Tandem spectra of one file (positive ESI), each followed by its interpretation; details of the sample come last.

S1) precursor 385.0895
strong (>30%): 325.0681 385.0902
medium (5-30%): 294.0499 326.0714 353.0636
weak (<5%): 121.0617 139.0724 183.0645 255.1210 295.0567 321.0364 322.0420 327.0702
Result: Level 2: methyl asterrate | C18H18O8 | [M+Na]+ | COC(=O)c1cc(O)cc(OC)c1Oc1cc(C)cc(O)c1C(=O)OC. Belongs to Benzenoids > Benzene and substituted derivatives. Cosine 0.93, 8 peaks. Elutes at 4.0 min.

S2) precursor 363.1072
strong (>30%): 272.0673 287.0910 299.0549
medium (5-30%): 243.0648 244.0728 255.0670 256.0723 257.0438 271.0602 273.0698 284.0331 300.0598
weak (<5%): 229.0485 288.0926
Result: C18H18O8, seen as [M+H]+. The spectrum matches methyl asterrate, COC(=O)c1cc(O)cc(OC)c1Oc1cc(C)cc(O)c1C(=O)OC (MSI level 2). A positional isomer or stereoisomer could give the same spectrum. Compound class: Benzene and substituted derivatives. Elutes at 4.0 min.

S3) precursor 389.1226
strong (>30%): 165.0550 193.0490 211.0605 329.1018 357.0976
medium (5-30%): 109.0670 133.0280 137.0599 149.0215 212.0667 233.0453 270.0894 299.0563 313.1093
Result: Tentative: 3-O-methylfunicone (C20H20O8, [M+H]+), C(=O)(c1c(OC)cc(OC)cc1C(=O)OC)c1coc(C=CC)c(OC)c1=O, or a close isomer. Compound class: Organic oxygen compounds / Organooxygen compounds. Elutes at 4.2 min.

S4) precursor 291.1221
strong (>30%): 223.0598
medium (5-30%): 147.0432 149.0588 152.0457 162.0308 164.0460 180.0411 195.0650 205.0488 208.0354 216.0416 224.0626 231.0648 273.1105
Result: Ion C16H19O5+, likely [M+H]+ of C16H18O5; structure open. (p = 0.83). Elutes at 4.3 min.

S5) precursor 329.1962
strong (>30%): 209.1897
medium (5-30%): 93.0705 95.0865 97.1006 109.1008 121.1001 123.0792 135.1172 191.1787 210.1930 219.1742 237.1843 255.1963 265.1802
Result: Level 3: C17H28O6 | [M+H]+ | 2-[(1S)-1-carboxyundecyl]-5-oxotetrahydrofuran-2-carboxylic acid or isomer | CCCCCCCCCCC(C(=O)O)C1(C(=O)O)CCC(=O)O1 Chain, branch and double-bond positions are not determined. (Carboxylic acids and derivatives). Elutes at 4.3 min.

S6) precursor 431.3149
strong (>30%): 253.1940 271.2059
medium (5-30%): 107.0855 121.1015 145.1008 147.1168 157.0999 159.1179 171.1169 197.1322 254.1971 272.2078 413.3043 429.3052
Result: Ion formula C27H43O4+; adduct and structure open. Class: Steroids and steroid derivatives. (p = 1.00). Elutes at 5.2 min.

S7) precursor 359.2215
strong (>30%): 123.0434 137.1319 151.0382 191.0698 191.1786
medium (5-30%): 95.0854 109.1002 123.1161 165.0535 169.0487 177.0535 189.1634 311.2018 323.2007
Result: Ion formula C22H31O4+; adduct and structure open. (p = 1.00). Elutes at 5.4 min.

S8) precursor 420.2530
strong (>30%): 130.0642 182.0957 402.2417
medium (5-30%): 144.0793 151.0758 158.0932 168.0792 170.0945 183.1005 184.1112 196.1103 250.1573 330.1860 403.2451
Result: Ion C27H34NO3+, likely [M+H]+ of C27H33NO3; structure open. (p = 0.95). Elutes at 5.4 min.
Structure candidates for C27H33NO3 [M+H]+, most likely first: 0.16 13-Desoxypaxilline, CC(C)(O)C1OC2CCC3(C)C(CCC4Cc5c([nH]c6ccccc56)C43C)C2=CC1=O; 0.04 CC(C)C1OC2CCC3(C)C(O)(CCC4Cc5c([nH]c6ccccc56)C43C)C2=CC1=O (in silico); 0.80 something else

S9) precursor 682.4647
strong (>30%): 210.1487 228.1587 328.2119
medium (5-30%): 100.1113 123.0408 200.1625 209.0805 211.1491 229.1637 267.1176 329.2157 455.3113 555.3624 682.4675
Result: Level 3: C36H63N3O9 | [M+H]+ | Enniatin A or isomer | CCC(C)C1C(=O)OC(C(C)C)C(=O)N(C)C(C(C)CC)C(=O)OC(C(C)C)C(=O)N(C)C(C(C)CC)C(=O)OC(C(C)C)C(=O)N1C. Belongs to Organic acids and derivatives > Peptidomimetics. Elutes at 6.0 min.

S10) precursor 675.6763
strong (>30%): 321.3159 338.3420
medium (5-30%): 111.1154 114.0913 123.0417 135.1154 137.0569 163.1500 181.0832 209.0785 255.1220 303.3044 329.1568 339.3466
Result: Ion formula C44H87N2O2+; adduct and structure open. Class: Fatty Acyls. (p = 0.99). Elutes at 6.8 min.

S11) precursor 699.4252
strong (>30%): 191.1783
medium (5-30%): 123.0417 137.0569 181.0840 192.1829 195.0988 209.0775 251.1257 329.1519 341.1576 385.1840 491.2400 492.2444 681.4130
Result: Formula only (level 4): C38H51FN10O2, [M+H]+. Elutes at 7.2 min.

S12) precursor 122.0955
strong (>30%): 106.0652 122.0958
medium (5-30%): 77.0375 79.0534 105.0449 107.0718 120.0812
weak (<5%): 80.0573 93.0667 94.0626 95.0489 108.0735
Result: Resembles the [M+H]+ spectrum of 3,5-Dimethylpyridine (Cc1cncc(C)c1, m/z 108.0808); the precursor differs by +CH2. 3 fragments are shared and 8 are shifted. Ion C8H12N+, neutral C8H11N. Reads as one more CH2 (methylated form or homolog). The formula is firmer than the structure. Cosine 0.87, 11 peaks. Elutes at 7.8 min.

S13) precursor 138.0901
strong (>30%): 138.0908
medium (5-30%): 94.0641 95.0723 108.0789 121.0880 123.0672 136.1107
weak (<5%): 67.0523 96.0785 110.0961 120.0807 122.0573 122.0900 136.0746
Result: Ion C8H12NO+, likely [M+H]+ of C8H11NO; structure open. (p = 0.91). Elutes at 9.1 min.

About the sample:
Organism: Myrmecridium schulzeri
Acquired on: impact HD
Preparation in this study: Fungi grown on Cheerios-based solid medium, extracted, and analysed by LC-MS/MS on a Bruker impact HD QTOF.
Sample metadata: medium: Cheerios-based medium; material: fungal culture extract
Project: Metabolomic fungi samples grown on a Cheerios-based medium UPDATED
Keywords: Metabolomic, fungi, Microbes, Cheerios
